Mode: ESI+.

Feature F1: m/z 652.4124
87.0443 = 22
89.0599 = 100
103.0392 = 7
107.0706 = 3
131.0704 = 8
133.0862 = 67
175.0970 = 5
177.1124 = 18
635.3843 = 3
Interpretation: Formula C28H58O15, ion [M+NH4]+. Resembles HO-PEG14-OH (OCCOCCOCCOCCOCCOCCOCCOCCOCCOCCOCCOCCOCCOCCO) but not peak for peak; possibly an isomer. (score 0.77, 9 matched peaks). Retention time: 4.8 min.
Peaks:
  175.0970 = C8H15O4+
  131.0704 = C6H11O3+
  89.0599 = C4H9O2+
  87.0443 = C4H7O2+

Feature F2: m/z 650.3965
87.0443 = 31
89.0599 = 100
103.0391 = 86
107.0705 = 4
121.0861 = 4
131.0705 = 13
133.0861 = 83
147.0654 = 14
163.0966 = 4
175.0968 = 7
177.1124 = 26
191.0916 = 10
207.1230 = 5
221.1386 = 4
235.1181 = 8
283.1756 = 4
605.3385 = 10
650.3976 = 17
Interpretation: Ion C28H60NO15+, likely [M+NH4]+ of C28H56O15; structure open. Class: Carboxylic acids and derivatives. Retention time: 4.7 min.
Candidates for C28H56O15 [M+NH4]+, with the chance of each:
  CCOC(=O)COCCOCCOCCOCCOCCOCCOCCOCCOCCOCCOCCOCCO (in silico) 6%
  COC(=O)CCOCCOCCOCCOCCOCCOCCOCCOCCOCCOCCOCCOCCO 4%
  not listed 90%
Peaks:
  650.3976 = C28H60NO15+ (precursor)
  605.3385 = C26H53O15+ loss of C2H7N
  235.1181 = C10H19O6+
  221.1386 = C10H21O5+
  207.1230 = C9H19O5+
  191.0916 = C8H15O5+
  175.0968 = C8H15O4+
  147.0654 = C6H11O4+
  131.0705 = C6H11O3+
  107.0705 = C4H11O3+
  103.0391 = C4H7O3+
  89.0599 = C4H9O2+
  87.0443 = C4H7O2+

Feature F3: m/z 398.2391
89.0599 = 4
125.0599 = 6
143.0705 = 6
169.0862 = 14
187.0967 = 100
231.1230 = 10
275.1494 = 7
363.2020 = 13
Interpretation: Ion C17H36NO9+, likely [M+NH4]+ of C17H32O9; structure open. Retention time: 5.1 min.
Candidates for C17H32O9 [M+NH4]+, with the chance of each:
  O=C(O)CCCCCC(=O)OCCOCCOCCOCCOCCO (in silico) 16%
  not listed 84%
Peaks:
  363.2020 = C17H31O8+ loss of H2O + NH3
  187.0967 = C9H15O4+
  169.0862 = C9H13O3+
  143.0705 = C7H11O3+
  125.0599 = C7H9O2+
  89.0599 = C4H9O2+

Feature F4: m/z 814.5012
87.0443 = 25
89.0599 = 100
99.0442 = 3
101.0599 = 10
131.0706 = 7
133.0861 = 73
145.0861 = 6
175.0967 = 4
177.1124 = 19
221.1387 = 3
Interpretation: Ion C35H76NO19+, likely [M+NH4]+ of C35H72O19; structure open. Retention time: 4.9 min.
Candidates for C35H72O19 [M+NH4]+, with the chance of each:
  OCCOCCOCCOCCOCCOCCOCCOCCOCCOCCOCCOCCOCCOCCOCCOCCOCC(O)CO (in silico) 8%
  OCCOCCOCCOCCOCC(COCCOCCOCCO)(COCCOCCOCCOCCO)COCCOCCOCCOCCO 5%
  not listed 87%
Peaks:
  175.0967 = C8H15O4+
  145.0861 = C7H13O3+
  131.0706 = C6H11O3+
  101.0599 = C5H9O2+
  89.0599 = C4H9O2+
  87.0443 = C4H7O2+

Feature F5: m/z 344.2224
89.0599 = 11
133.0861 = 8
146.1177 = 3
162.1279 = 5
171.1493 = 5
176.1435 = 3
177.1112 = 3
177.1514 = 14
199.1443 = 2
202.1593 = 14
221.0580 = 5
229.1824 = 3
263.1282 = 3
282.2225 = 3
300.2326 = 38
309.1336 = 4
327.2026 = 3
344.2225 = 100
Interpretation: Composition C21H30NO3+; not identified further. Retention time: 5.2 min.
Candidates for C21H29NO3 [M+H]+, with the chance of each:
  CCc1cc(CCC2(C3CCCC3)CC(=O)CC(=O)O2)cc(CC)n1 30%
  not listed 70%
Peaks:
  344.2225 = C21H30NO3+ (precursor)
  300.2326 = C20H30NO+ loss of CO2
  282.2225 = C20H28N+ loss of CH2O3
  202.1593 = C14H20N+
  177.1514 = C12H19N+•
  176.1435 = C12H18N+
  162.1279 = C11H16N+
  146.1177 = C7H16NO2+

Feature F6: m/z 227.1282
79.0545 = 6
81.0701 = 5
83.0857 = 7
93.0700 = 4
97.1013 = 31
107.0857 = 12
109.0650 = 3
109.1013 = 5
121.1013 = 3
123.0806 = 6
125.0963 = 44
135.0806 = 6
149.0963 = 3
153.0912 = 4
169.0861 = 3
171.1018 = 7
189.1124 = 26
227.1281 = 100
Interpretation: Composition C12H19O4+; not identified further. Retention time: 5.0 min.
Peaks:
  227.1281 = C12H19O4+ (precursor)
  189.1124 = C9H17O4+ loss of C3H2
  171.1018 = C9H15O3+ loss of C3H4O
  169.0861 = C9H13O3+ loss of C3H6O
  153.0912 = C9H13O2+ loss of C3H6O2
  149.0963 = C10H13O+ loss of C2H6O3
  135.0806 = C9H11O+ loss of C3H8O3
  125.0963 = C8H13O+
  123.0806 = C8H11O+
  121.1013 = C9H13+
  109.1013 = C8H13+
  109.0650 = C7H9O+
  107.0857 = C8H11+
  97.1013 = C7H13+
  93.0700 = C7H9+
  83.0857 = C6H11+
  81.0701 = C6H9+
  79.0545 = C6H7+

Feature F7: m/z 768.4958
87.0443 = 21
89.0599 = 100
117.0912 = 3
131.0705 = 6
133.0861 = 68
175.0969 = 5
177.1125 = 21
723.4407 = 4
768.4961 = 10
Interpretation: Ion C34H74NO17+, likely [M+NH4]+ of C34H70O17; structure open. Class: Organooxygen compounds. Retention time: 5.0 min.
Candidates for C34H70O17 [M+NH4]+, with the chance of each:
  CCC(CO)(COCCOCCOCCOCCOCCOCCOCCO)COCCOCCOCCOCCOCCOCCOCCO (in silico) 7%
  CCC(COCCOCCOCCOCCO)(COCCOCCOCCOCCOCCO)COCCOCCOCCOCCOCCO (in silico) 4%
  not listed 89%
Peaks:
  768.4961 = C34H74NO17+ (precursor)
  175.0969 = C8H15O4+
  131.0705 = C6H11O3+
  89.0599 = C4H9O2+
  87.0443 = C4H7O2+

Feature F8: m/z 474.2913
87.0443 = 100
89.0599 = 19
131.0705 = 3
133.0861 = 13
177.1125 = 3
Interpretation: Ion C20H44NO11+, likely [M+NH4]+ of C20H40O11; structure open. Class: Organooxygen compounds. Retention time: 4.8 min.
Candidates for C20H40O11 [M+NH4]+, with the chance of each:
  CC(=O)OCCOCCOCCOCCOCCOCCOCCOCCOCCO (in silico) 23%
  not listed 77%
Peaks:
  89.0599 = C4H9O2+
  87.0443 = C4H7O2+

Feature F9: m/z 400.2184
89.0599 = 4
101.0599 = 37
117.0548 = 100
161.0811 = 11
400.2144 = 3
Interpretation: Ion C16H34NO10+, likely [M+NH4]+ of C16H30O10; structure open. Class: Carboxylic acids and derivatives. Retention time: 5.0 min.
Candidates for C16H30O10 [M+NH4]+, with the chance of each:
  COC(=O)COCCOCCOCCOCCOCCOCC(=O)OC 6%
  O=C(O)CCOCCOCCOCCOCCOCCOCCC(=O)O 6%
  not listed 88%
Peaks:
  400.2144 = C16H34NO10+ (precursor)
  161.0811 = C7H13O4+
  117.0548 = C5H9O3+
  101.0599 = C5H9O2+
  89.0599 = C4H9O2+

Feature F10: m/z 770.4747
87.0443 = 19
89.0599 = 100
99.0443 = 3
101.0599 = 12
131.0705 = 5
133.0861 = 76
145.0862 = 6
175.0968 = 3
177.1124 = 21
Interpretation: Ion C33H72NO18+, likely [M+NH4]+ of C33H68O18; structure open. Retention time: 4.7 min.
Candidates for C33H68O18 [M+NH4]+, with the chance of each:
  OCCOCCOCCOCCOCCOCC(COCCOCCOCCOCCOCCO)OCCOCCOCCOCCOCCO 13%
  not listed 87%
Peaks:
  145.0862 = C7H13O3+
  131.0705 = C6H11O3+
  101.0599 = C5H9O2+
  89.0599 = C4H9O2+
  87.0443 = C4H7O2+

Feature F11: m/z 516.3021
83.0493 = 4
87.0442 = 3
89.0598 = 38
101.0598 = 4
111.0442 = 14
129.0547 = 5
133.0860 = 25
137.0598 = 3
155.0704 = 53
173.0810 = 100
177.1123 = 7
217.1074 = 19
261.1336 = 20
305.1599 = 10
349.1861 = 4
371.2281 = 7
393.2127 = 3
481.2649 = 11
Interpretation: Ion C22H46NO12+, likely [M+NH4]+ of C22H42O12; structure open. Retention time: 5.1 min.
Candidates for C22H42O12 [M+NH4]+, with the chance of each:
  O=C(O)CCCCC(=O)OCCOCCOCCOCCOCCOCCOCCOCCO 30%
  not listed 70%
Peaks:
  481.2649 = C22H41O11+ loss of H2O + NH3
  371.2281 = C16H35O9+
  261.1336 = C12H21O6+
  217.1074 = C10H17O5+
  173.0810 = C8H13O4+
  155.0704 = C8H11O3+
  129.0547 = C6H9O3+
  111.0442 = C6H7O2+
  101.0598 = C5H9O2+
  89.0598 = C4H9O2+
  83.0493 = C5H7O+

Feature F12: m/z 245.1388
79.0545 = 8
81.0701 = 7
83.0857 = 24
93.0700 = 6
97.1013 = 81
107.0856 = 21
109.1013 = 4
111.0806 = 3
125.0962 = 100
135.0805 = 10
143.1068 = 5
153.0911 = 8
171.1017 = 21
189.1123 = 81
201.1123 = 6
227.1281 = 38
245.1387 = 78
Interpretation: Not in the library, but it fragments like Diethyl 2-methyl-3-oxosuccinate (CCOC(=O)C(=O)C(C)C(=O)OCC) offset by +42.0470 = +C3H6. 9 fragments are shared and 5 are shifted. Ion C12H21O5+, neutral C12H20O5. The link is tentative. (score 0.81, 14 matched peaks). Retention time: 5.0 min.
Peaks:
  245.1387 = C12H21O5+ (precursor)
  189.1123 = C9H17O4+ loss of C3H4O
  171.1017 = C9H15O3+ loss of C3H6O2
  153.0911 = C9H13O2+ loss of C3H8O3
  135.0805 = C9H11O+
  125.0962 = C8H13O+
  111.0806 = C7H11O+
  109.1013 = C8H13+
  107.0856 = C8H11+
  97.1013 = C7H13+
  93.0700 = C7H9+
  83.0857 = C6H11+
  81.0701 = C6H9+
  79.0545 = C6H7+

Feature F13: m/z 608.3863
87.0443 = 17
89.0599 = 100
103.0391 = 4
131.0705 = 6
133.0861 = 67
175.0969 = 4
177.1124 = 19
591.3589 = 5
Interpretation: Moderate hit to HO-PEG13-OH, OCCOCCOCCOCCOCCOCCOCCOCCOCCOCCOCCOCCOCCO; C26H54O14 as [M+NH4]+. The formula is firmer than the structure. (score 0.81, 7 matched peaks). Retention time: 4.7 min.
Peaks:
  89.0599 = C4H9O2+
  87.0443 = C4H7O2+

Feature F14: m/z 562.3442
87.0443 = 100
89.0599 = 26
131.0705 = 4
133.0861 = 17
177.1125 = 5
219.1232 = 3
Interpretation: Ion C24H52NO13+, likely [M+NH4]+ of C24H48O13; structure open. Class: Organooxygen compounds. Retention time: 5.1 min.
Candidates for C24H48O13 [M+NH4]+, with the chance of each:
  CC(=O)OCCOCCOCCOCCOCCOCCOCCOCCOCCOCCOCCO (in silico) 22%
  not listed 78%
Peaks:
  131.0705 = C6H11O3+
  89.0599 = C4H9O2+
  87.0443 = C4H7O2+

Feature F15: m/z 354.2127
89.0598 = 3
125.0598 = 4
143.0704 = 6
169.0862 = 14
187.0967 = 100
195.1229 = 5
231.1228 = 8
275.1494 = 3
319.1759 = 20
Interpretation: Ion C15H32NO8+, likely [M+NH4]+ of C15H28O8; structure open. Retention time: 4.9 min.
Candidates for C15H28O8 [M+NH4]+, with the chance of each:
  O=C(O)CCCCCC(=O)OCCOCCOCCOCCO (in silico) 21%
  not listed 79%
Peaks:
  319.1759 = C15H27O7+ loss of H2O + NH3
  195.1229 = C8H19O5+
  187.0967 = C9H15O4+
  169.0862 = C9H13O3+
  143.0704 = C7H11O3+
  125.0598 = C7H9O2+

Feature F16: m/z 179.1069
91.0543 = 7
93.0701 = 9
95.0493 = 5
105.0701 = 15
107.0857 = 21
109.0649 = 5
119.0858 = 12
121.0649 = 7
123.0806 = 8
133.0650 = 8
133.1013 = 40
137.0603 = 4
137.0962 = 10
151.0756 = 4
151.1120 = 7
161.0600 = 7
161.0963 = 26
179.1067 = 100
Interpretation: Composition C11H15O2+; not identified further. Retention time: 4.9 min.
Peaks:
  179.1067 = C11H15O2+ (precursor)
  161.0963 = C11H13O+ loss of H2O
  151.1120 = C10H15O+ loss of CO
  151.0756 = C9H11O2+ loss of C2H4
  137.0962 = C9H13O+ loss of C2H2O
  137.0603 = C8H9O2+ loss of C3H6
  133.0650 = C9H9O+ loss of C2H6O
  123.0806 = C8H11O+ loss of C3H4O
  121.0649 = C8H9O+ loss of C3H6O
  119.0858 = C9H11+ loss of C2H4O2
  109.0649 = C7H9O+ loss of C4H6O
  107.0857 = C8H11+ loss of C3H4O2
  105.0701 = C8H9+ loss of C3H6O2
  95.0493 = C6H7O+ loss of C5H8O
  93.0701 = C7H9+ loss of C4H6O2
  91.0543 = C7H7+ loss of C4H8O2

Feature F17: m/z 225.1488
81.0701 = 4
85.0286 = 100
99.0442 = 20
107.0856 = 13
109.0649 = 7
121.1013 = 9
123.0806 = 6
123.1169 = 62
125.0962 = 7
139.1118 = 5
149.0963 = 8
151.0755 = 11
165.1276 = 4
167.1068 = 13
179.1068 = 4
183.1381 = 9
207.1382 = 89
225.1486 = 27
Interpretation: Ion C13H21O3+, likely [M+H]+ of C13H20O3; structure open. Retention time: 5.2 min.
Peaks:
  225.1486 = C13H21O3+ (precursor)
  207.1382 = C13H19O2+ loss of H2O
  183.1381 = C11H19O2+ loss of C2H2O
  167.1068 = C10H15O2+ loss of C3H6O
  165.1276 = C11H17O+ loss of C2H4O2
  151.0755 = C9H11O2+ loss of C4H10O
  149.0963 = C10H13O+ loss of C3H8O2
  139.1118 = C9H15O+ loss of C4H6O2
  125.0962 = C8H13O+
  123.1169 = C9H15+
  123.0806 = C8H11O+
  121.1013 = C9H13+
  109.0649 = C7H9O+
  107.0856 = C8H11+
  99.0442 = C5H7O2+
  85.0286 = C4H5O2+
  81.0701 = C6H9+

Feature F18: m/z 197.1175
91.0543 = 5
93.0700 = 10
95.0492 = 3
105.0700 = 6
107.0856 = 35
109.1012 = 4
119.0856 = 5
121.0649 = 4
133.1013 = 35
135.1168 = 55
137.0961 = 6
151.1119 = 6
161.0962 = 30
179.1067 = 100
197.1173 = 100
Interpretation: C11H16O3, seen as [M+H]+. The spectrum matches Loliolide, O=C1C=C2C(C)(C)CC(O)CC2(C)O1 (MSI level 2). Belongs to Benzofurans. Retention time: 4.9 min.
Peaks:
  197.1173 = C11H17O3+ (precursor)
  179.1067 = C11H15O2+ loss of H2O
  161.0962 = C11H13O+ loss of 2 H2O
  151.1119 = C10H15O+ loss of CH2O2
  137.0961 = C9H13O+ loss of C2H4O2
  135.1168 = C10H15+ loss of CH2O3
  121.0649 = C8H9O+ loss of C3H8O2
  119.0856 = C9H11+ loss of C2H6O3
  109.1012 = C8H13+ loss of C3H4O3
  107.0856 = C8H11+ loss of C3H6O3
  105.0700 = C8H9+ loss of C3H8O3
  95.0492 = C6H7O+
  93.0700 = C7H9+
  91.0543 = C7H7+

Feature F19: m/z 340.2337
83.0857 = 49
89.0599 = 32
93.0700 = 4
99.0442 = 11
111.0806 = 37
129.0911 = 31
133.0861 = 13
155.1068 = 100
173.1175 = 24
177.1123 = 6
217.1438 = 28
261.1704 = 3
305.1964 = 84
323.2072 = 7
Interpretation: Ion C15H34NO7+, likely [M+NH4]+ of C15H30O7; structure open. Retention time: 5.2 min.
Peaks:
  323.2072 = C15H31O7+ loss of NH3
  305.1964 = C15H29O6+ loss of H2O + NH3
  173.1175 = C9H17O3+
  155.1068 = C9H15O2+
  129.0911 = C7H13O2+
  111.0806 = C7H11O+
  99.0442 = C5H7O2+
  89.0599 = C4H9O2+
  83.0857 = C6H11+

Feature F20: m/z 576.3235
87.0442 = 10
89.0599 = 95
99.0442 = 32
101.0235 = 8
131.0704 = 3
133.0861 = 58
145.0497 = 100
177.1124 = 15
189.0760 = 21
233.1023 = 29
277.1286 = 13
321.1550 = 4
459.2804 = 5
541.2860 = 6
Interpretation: Ion C24H50NO14+, likely [M+NH4]+ of C24H46O14; structure open. Retention time: 4.8 min.
Candidates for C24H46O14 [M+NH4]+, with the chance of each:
  O=C(O)CCC(=O)OCCOCCOCCOCCOCCOCCOCCOCCOCCOCCO (in silico) 16%
  not listed 84%
Peaks:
  541.2860 = C24H45O13+ loss of H2O + NH3
  459.2804 = C20H43O11+
  277.1286 = C12H21O7+
  233.1023 = C10H17O6+
  189.0760 = C8H13O5+
  145.0497 = C6H9O4+
  101.0235 = C4H5O3+
  99.0442 = C5H7O2+
  89.0599 = C4H9O2+
  87.0442 = C4H7O2+

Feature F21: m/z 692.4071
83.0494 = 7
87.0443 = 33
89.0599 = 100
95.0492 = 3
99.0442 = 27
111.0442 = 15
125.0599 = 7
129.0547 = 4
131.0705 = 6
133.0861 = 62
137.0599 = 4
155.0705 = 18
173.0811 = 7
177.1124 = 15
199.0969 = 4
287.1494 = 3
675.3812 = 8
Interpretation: Ion C30H62NO16+, likely [M+NH4]+ of C30H58O16; structure open. Retention time: 4.7 min.
Peaks:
  675.3812 = C30H59O16+ loss of NH3
  199.0969 = C10H15O4+
  173.0811 = C8H13O4+
  155.0705 = C8H11O3+
  131.0705 = C6H11O3+
  129.0547 = C6H9O3+
  125.0599 = C7H9O2+
  111.0442 = C6H7O2+
  99.0442 = C5H7O2+
  89.0599 = C4H9O2+
  87.0443 = C4H7O2+
  83.0494 = C5H7O+

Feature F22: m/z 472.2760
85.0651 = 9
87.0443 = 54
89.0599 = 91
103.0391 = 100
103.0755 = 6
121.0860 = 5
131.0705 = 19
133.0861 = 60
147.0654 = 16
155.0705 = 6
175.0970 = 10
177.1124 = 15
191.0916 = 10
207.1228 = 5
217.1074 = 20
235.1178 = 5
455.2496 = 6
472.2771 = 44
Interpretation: Ion C20H42NO11+, likely [M+NH4]+ of C20H38O11; structure open. Retention time: 4.9 min.
Peaks:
  472.2771 = C20H42NO11+ (precursor)
  455.2496 = C20H39O11+ loss of NH3
  235.1178 = C10H19O6+
  217.1074 = C10H17O5+
  207.1228 = C9H19O5+
  191.0916 = C8H15O5+
  175.0970 = C8H15O4+
  155.0705 = C8H11O3+
  147.0654 = C6H11O4+
  131.0705 = C6H11O3+
  121.0860 = C5H13O3+
  103.0755 = C5H11O2+
  103.0391 = C4H7O3+
  89.0599 = C4H9O2+
  87.0443 = C4H7O2+
  85.0651 = C5H9O+

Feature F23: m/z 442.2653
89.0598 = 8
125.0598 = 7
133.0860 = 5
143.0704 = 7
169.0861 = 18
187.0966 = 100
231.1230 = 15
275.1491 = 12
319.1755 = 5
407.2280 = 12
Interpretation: Ion C19H40NO10+, likely [M+NH4]+ of C19H36O10; structure open. Retention time: 5.3 min.
Candidates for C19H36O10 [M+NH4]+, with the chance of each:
  O=C(O)CCCCCC(=O)OCCOCCOCCOCCOCCOCCO (in silico) 16%
  not listed 84%
Peaks:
  407.2280 = C19H35O9+ loss of H2O + NH3
  231.1230 = C11H19O5+
  187.0966 = C9H15O4+
  169.0861 = C9H13O3+
  143.0704 = C7H11O3+
  125.0598 = C7H9O2+
  89.0598 = C4H9O2+

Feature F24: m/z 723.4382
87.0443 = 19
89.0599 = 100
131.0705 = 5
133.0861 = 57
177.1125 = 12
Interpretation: C32H66O17, seen as [M+H]+; assigned to HO-PEG16-OH, OCCOCCOCCOCCOCCOCCOCCOCCOCCOCCOCCOCCOCCOCCOCCOCCO. Class: Organooxygen compounds. Retention time: 5.0 min.
Candidates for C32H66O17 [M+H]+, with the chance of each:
  HO-PEG16-OH, OCCOCCOCCOCCOCCOCCOCCOCCOCCOCCOCCOCCOCCOCCOCCOCCO 95%
  not listed 5%
Peaks:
  131.0705 = C6H11O3+
  89.0599 = C4H9O2+ (piece *CCOCCO)
  87.0443 = C4H7O2+

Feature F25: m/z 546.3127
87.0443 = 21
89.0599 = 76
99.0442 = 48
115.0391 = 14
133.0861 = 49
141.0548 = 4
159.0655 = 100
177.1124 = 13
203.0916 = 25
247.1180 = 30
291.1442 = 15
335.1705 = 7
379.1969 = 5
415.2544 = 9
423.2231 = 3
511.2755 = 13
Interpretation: Ion C23H48NO13+, likely [M+NH4]+ of C23H44O13; structure open. Retention time: 4.9 min.
Candidates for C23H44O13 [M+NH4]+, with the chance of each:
  O=C(O)CCCC(=O)OCCOCCOCCOCCOCCOCCOCCOCCOCCO (in silico) 12%
  not listed 88%
Peaks:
  511.2755 = C23H43O12+ loss of H2O + NH3
  415.2544 = C18H39O10+
  291.1442 = C13H23O7+
  247.1180 = C11H19O6+
  203.0916 = C9H15O5+
  159.0655 = C7H11O4+
  115.0391 = C5H7O3+
  99.0442 = C5H7O2+
  89.0599 = C4H9O2+
  87.0443 = C4H7O2+

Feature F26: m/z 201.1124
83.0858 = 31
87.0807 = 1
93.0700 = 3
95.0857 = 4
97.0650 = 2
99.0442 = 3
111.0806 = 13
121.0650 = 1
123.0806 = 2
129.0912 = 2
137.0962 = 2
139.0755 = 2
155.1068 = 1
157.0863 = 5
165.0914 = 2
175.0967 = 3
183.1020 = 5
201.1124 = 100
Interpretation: Composition C10H17O4+; not identified further. May be an in-source fragment. Retention time: 4.6 min.
Peaks:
  201.1124 = C10H17O4+ (precursor)
  183.1020 = C10H15O3+ loss of H2O
  175.0967 = C8H15O4+ loss of C2H2
  165.0914 = C10H13O2+ loss of 2 H2O
  157.0863 = C8H13O3+ loss of C2H4O
  155.1068 = C9H15O2+ loss of CH2O2
  139.0755 = C8H11O2+ loss of C2H6O2
  137.0962 = C9H13O+ loss of CH2O2 + H2O
  129.0912 = C7H13O2+ loss of C3H4O2
  123.0806 = C8H11O+ loss of C2H6O3
  121.0650 = C8H9O+ loss of C2H8O3
  111.0806 = C7H11O+ loss of C3H6O3
  99.0442 = C5H7O2+
  97.0650 = C6H9O+
  95.0857 = C7H11+
  93.0700 = C7H9+
  83.0858 = C6H11+

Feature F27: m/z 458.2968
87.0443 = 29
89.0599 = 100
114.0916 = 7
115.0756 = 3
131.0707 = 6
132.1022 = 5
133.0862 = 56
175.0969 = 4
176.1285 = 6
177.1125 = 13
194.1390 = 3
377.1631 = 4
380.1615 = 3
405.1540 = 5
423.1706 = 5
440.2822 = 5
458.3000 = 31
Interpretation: Composition C20H44NO10+; not identified further. Class: Organooxygen compounds. Retention time: 4.8 min.
Peaks:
  458.3000 = C20H44NO10+ (precursor)
  176.1285 = C8H18NO3+
  131.0707 = C6H11O3+
  89.0599 = C4H9O2+
  87.0443 = C4H7O2+

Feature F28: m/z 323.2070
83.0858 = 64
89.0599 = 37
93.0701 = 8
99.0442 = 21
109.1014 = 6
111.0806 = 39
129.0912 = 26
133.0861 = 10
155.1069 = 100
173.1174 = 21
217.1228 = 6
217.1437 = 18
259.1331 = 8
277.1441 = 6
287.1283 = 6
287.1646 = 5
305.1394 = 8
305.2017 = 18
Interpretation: Ion C15H31O7+, likely [M+H]+ of C15H30O7; structure open. Retention time: 5.2 min.
Peaks:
  217.1437 = C11H21O4+
  173.1174 = C9H17O3+
  155.1069 = C9H15O2+
  129.0912 = C7H13O2+
  111.0806 = C7H11O+
  109.1014 = C8H13+
  99.0442 = C5H7O2+
  93.0701 = C7H9+
  89.0599 = C4H9O2+
  83.0858 = C6H11+

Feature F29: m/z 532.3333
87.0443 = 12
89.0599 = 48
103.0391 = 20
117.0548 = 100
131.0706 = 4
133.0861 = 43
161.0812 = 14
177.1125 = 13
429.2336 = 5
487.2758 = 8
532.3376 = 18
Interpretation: Ion C23H50NO12+, likely [M+NH4]+ of C23H46O12; structure open. Class: Carboxylic acids and derivatives. Retention time: 4.8 min.
Candidates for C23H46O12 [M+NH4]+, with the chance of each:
  CCOCCOCCOCCOCCOCCOCCOCCOCCOCCOCC(=O)OC 30%
  CCOC(=O)CCOCCOCCOCCOCCOCCOCCOCCOCCOCCO 8%
  not listed 62%
Peaks:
  532.3376 = C23H50NO12+ (precursor)
  487.2758 = C21H43O12+ loss of C2H7N
  429.2336 = C18H37O11+
  161.0812 = C7H13O4+
  131.0706 = C6H11O3+
  117.0548 = C5H9O3+
  103.0391 = C4H7O3+
  89.0599 = C4H9O2+
  87.0443 = C4H7O2+

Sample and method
Source given for the study: environmental samples
Mass spectrometer: Q Exactive
Preparation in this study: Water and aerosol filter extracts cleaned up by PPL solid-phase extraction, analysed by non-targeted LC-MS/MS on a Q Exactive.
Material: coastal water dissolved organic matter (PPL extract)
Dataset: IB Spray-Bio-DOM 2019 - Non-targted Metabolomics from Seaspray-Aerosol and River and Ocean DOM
